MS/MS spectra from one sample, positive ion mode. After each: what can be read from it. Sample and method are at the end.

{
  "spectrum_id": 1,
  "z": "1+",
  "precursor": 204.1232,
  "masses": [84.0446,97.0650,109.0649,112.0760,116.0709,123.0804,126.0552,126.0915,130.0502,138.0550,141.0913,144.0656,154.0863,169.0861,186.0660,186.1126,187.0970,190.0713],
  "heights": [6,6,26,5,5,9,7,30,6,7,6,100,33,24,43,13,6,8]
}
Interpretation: The ion is C9H18NO4+. (p = 1.00). It comes off at 128 s.
Peak formulas, by exact mass: 84.0446 = C4H6NO+; 97.0650 = C6H9O+; 109.0649 = C7H9O+; 112.0760 = C6H10NO+; 116.0709 = C5H10NO2+; 123.0804 = C8H11O+; 126.0552 = C6H8NO2+; 126.0915 = C7H12NO+; 130.0502 = C5H8NO3+; 138.0550 = C7H8NO2+; 141.0913 = C8H13O2+; 144.0656 = C6H10NO3+; 154.0863 = C8H12NO2+; 169.0861 = C9H13O3+; 186.1126 = C9H16NO3+; 187.0970 = C9H15O4+

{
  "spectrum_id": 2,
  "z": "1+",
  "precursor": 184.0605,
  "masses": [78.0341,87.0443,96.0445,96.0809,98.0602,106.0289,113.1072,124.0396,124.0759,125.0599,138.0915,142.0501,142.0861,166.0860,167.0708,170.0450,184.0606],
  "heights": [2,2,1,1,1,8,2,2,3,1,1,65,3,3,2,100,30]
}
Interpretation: Likely formula C8H9NO4 ([M+H]+, ion C8H10NO4+). Class: Pyridines and derivatives. (p = 0.99). It comes off at 140 s.
Peak formulas, by exact mass: 106.0289 = C6H4NO+; 142.0501 = C6H8NO3+; 170.0450 = C7H8NO4+; 184.0606 = precursor
Possible structures for C8H9NO4 [M+H]+ (probability): methyl 5-(dihydroxymethyl)pyridine-2-carboxylate, COC(=O)c1ccc(C(O)O)cn1: 0.16; not listed: 0.84

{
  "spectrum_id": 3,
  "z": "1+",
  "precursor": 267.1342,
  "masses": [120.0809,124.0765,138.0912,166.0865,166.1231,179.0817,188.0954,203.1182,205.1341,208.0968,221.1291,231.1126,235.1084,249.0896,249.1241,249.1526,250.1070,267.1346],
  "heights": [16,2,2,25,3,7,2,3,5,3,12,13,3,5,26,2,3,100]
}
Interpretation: Likely formula C13H18N2O4 ([M+H]+, ion C13H19N2O4+). (p = 0.83). It comes off at 140 s.
Peak formulas, by exact mass: 120.0809 = C8H10N+; 124.0765 = C7H10NO+; 138.0912 = C8H12NO+; 166.0865 = C9H12NO2+; 166.1231 = C10H16NO+; 179.0817 = C9H11N2O2+; 203.1182 = C12H15N2O+; 205.1341 = C12H17N2O+; 208.0968 = C11H14NO3+; 221.1291 = C12H17N2O2+; 231.1126 = C13H15N2O2+; 235.1084 = C12H15N2O3+; 249.1241 = C13H17N2O3+; 250.1070 = C13H16NO4+; 267.1346 = precursor

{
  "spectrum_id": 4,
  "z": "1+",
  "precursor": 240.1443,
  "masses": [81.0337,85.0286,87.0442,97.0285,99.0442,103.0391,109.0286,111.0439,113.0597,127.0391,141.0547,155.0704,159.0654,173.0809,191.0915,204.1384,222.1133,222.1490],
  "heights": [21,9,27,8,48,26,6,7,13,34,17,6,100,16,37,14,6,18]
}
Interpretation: Likely formula C9H18O6 ([M+NH4]+, ion C9H22NO6+). (p = 0.97). It comes off at 128 s.
Peak formulas, by exact mass: 81.0337 = C5H5O+; 85.0286 = C4H5O2+; 87.0442 = C4H7O2+; 97.0285 = C5H5O2+; 99.0442 = C5H7O2+; 103.0391 = C4H7O3+; 109.0286 = C6H5O2+; 111.0439 = C6H7O2+; 113.0597 = C6H9O2+; 127.0391 = C6H7O3+; 141.0547 = C7H9O3+; 155.0704 = C8H11O3+; 159.0654 = C7H11O4+; 173.0809 = C8H13O4+; 191.0915 = C8H15O5+

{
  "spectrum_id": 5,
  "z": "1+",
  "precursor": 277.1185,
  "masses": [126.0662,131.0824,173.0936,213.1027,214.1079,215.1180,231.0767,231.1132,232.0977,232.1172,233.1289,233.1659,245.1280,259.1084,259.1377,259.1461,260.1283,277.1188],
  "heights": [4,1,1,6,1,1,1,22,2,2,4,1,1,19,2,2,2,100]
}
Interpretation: Tentative composition C14H17N2O4+. (p = 0.75). It comes off at 124 s.
Peak formulas, by exact mass: 131.0824 = C5H11N2O2+; 213.1027 = C13H13N2O+; 215.1180 = C13H15N2O+; 231.0767 = C12H11N2O3+; 231.1132 = C13H15N2O2+; 232.0977 = C13H14NO3+; 233.1289 = C13H17N2O2+; 259.1084 = C14H15N2O3+; 277.1188 = precursor

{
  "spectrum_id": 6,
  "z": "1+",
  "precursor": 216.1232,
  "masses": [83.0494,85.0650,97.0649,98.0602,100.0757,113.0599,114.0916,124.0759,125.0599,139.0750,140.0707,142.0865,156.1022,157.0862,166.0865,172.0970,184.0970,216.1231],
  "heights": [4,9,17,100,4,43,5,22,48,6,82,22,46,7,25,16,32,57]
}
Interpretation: The ion is C10H18NO4+. (p = 1.00). It comes off at 135 s.
Peak formulas, by exact mass: 83.0494 = C5H7O+; 85.0650 = C5H9O+; 97.0649 = C6H9O+; 98.0602 = C5H8NO+; 100.0757 = C5H10NO+; 113.0599 = C6H9O2+; 114.0916 = C6H12NO+; 124.0759 = C7H10NO+; 125.0599 = C7H9O2+; 139.0750 = C8H11O2+; 140.0707 = C7H10NO2+; 142.0865 = C7H12NO2+; 156.1022 = C8H14NO2+; 157.0862 = C8H13O3+; 166.0865 = C9H12NO2+; 172.0970 = C8H14NO3+; 184.0970 = C9H14NO3+; 216.1231 = precursor

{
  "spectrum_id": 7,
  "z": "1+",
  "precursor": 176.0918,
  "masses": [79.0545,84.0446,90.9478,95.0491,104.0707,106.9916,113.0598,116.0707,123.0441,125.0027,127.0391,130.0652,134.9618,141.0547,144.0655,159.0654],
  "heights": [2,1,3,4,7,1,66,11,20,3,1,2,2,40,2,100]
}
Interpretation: Likely formula C7H10O4 ([M+NH4]+, ion C7H14NO4+). (p = 0.92). It comes off at 124 s.
Peak formulas, by exact mass: 95.0491 = C6H7O+; 113.0598 = C6H9O2+; 123.0441 = C7H7O2+; 141.0547 = C7H9O3+; 159.0654 = C7H11O4+

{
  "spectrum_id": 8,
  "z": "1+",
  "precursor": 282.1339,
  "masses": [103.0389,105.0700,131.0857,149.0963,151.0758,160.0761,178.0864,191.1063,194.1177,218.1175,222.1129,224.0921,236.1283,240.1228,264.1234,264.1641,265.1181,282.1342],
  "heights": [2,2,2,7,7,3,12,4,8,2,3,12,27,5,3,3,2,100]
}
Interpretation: Likely formula C14H19NO5 ([M+H]+, ion C14H20NO5+). Class: Carboxylic acids and derivatives. (p = 0.94). It comes off at 126 s.
Peak formulas, by exact mass: 103.0389 = C4H7O3+; 105.0700 = C8H9+; 131.0857 = C10H11+; 149.0963 = C10H13O+; 151.0758 = C9H11O2+; 160.0761 = C10H10NO+; 178.0864 = C10H12NO2+; 191.1063 = C12H15O2+; 194.1177 = C11H16NO2+; 218.1175 = C13H16NO2+; 222.1129 = C12H16NO3+; 224.0921 = C11H14NO4+; 236.1283 = C13H18NO3+; 240.1228 = C12H18NO4+; 264.1234 = C14H18NO4+; 282.1342 = precursor
Possible structures for C14H19NO5 [M+H]+ (probability): CC(=O)C=CC=C(C)C1CNC(C(=O)O)C1CC(=O)O (in silico): 0.22; not listed: 0.78

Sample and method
Source given for the study: environmental samples
Method: laboratory 1
Material: algae extract 5% in marine DOM
Extract: PPL solid-phase extraction
Dataset: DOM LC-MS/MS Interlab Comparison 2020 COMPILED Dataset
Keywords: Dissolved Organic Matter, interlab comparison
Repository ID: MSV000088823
